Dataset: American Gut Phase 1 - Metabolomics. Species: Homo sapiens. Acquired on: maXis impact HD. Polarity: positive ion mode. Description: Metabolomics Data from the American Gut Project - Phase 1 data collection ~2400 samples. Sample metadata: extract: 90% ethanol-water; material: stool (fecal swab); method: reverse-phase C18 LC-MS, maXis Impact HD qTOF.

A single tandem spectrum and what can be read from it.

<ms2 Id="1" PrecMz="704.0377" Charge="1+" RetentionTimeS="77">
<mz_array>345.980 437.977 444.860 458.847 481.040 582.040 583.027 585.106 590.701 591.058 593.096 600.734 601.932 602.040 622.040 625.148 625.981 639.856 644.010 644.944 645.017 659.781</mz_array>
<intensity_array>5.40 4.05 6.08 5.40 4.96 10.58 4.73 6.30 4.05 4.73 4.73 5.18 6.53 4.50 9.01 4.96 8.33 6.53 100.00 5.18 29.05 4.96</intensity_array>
<ann>"" "" "" "C5F3KO17P+" "" "" "" "" "" "" "" "" "C14H9F3KN3O16P+ (C6H14O lost)" "" "" "" "" "" "C18H19F3KN3O15P+ (C2H4O2 lost)" "" "C18H21F2KN2O17P+ (C2H2FN lost)" ""</ann>
</ms2>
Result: Formula only (level 4): C20H23F3N3O17P, [M+K]+.
